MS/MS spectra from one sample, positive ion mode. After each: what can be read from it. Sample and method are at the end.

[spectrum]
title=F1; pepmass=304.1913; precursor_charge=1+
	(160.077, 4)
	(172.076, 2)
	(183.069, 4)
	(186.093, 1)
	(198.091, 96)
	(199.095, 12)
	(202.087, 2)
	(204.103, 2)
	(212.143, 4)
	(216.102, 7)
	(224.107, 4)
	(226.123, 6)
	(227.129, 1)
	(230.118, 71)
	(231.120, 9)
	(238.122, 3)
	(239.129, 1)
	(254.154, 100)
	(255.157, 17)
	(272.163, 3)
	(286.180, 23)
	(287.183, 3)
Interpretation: The ion is C18H26NO3+. (p = 0.98). RT 423 s.
Peaks: 216.102 C13H14NO2+ loss of C5H12O; 226.123 C15H16NO+ loss of C3H10O2; 230.118 C14H16NO2+ loss of C4H10O; 254.154 C17H20NO+ loss of CH6O2; 286.180 C18H24NO2+ loss of H2O

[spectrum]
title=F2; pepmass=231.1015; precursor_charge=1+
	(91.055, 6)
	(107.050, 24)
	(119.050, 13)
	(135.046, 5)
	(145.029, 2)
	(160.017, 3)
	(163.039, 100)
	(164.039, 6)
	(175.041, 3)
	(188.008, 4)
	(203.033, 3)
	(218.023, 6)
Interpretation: Likely formula C14H14O3 ([M+H]+, ion C14H15O3+). Class: Coumarins and derivatives. (p = 0.98). RT 378 s.
Peaks: 91.055 C7H7+; 107.050 C7H7O+; 119.050 C8H7O+; 163.039 C9H7O3+ loss of C5H8
Chance of each structure for C14H14O3 [M+H]+: 7-Prenyloxycoumarin, CC(C)=CCOc1ccc2ccc(=O)oc2c1 11%; not listed 89%

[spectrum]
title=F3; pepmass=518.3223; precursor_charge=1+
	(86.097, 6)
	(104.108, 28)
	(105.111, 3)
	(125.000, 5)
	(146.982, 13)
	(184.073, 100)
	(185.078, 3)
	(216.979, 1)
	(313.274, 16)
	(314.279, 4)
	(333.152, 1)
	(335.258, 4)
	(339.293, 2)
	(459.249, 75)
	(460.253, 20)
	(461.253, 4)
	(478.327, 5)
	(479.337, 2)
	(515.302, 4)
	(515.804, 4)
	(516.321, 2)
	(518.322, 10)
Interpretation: The ion is C24H50NNaO7P+. (p = 1.00). RT 423 s.
Peaks: 86.097 C5H12N+; 104.108 C5H14NO+; 146.982 C2H5NaO4P+; 313.274 C19H37O3+; 459.249 C21H41NaO7P+ loss of C3H9N; 518.322 C24H50NNaO7P+ (precursor)

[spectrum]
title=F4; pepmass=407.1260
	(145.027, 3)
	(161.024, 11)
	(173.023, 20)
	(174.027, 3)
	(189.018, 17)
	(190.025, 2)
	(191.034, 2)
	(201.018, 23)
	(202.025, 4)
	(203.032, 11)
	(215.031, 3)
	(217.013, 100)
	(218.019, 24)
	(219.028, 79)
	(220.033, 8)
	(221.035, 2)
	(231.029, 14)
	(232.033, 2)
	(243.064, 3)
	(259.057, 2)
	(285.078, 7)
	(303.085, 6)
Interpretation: No annotation. RT 421 s.

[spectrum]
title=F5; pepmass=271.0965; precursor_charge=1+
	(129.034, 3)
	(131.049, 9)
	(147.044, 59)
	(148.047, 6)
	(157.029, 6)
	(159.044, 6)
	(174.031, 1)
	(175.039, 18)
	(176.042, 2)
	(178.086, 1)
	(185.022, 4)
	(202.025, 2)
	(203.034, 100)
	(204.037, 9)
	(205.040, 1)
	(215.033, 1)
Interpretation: The ion is C16H15O4+. (p = 1.00). RT 379 s.
Peaks: 131.049 C9H7O+; 147.044 C9H7O2+; 159.044 C10H7O2+; 175.039 C10H7O3+ loss of C6H8O; 203.034 C11H7O4+ loss of C5H8

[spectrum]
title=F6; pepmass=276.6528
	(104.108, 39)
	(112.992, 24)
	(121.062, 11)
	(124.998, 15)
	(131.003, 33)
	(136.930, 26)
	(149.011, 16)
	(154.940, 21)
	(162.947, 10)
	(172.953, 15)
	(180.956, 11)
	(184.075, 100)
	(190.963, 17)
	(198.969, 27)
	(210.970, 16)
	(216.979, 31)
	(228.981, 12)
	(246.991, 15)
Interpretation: Not annotated. RT 422 s.

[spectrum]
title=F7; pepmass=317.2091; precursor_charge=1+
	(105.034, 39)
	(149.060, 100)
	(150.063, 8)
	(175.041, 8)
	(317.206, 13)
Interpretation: The ion is C18H30NaO3+. Another ion of the same compound would help confirm this. (p = 0.98). RT 414 s.
Peaks: 105.034 C7H5O+; 149.060 C9H9O2+; 317.206 C18H30NaO3+ (precursor)

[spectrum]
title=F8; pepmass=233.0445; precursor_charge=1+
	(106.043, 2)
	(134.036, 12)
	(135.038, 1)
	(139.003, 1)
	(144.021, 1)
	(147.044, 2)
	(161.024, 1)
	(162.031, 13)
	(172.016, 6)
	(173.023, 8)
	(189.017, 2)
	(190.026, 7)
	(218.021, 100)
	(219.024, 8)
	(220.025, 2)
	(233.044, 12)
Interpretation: The ion is C12H9O5+. Class: Coumarins and derivatives. (p = 1.00). RT 390 s.
Peaks: 134.036 C8H6O2+•; 162.031 C9H6O3+•; 218.021 C11H6O5+•; 233.044 C12H9O5+ (precursor)

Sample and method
Source given for the study: food metagenome
Mass spectrometer: maXis
Study design: A broad survey of food and beverage samples (plant, animal, fungal, complex foods and drinks) profiled by untargeted LC-MS/MS after a standard ethanol extraction. The design is a reference catalogue of many food types rather than a controlled intervention.
Food category: food_source_plant
Material: Lemon_peel
Method: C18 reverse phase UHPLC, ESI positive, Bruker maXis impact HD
Setting: solid material, frozen
Extract: ethanol-water (19:1)
Dataset: GFOP - Food - Beverage - Data set 1
MassIVE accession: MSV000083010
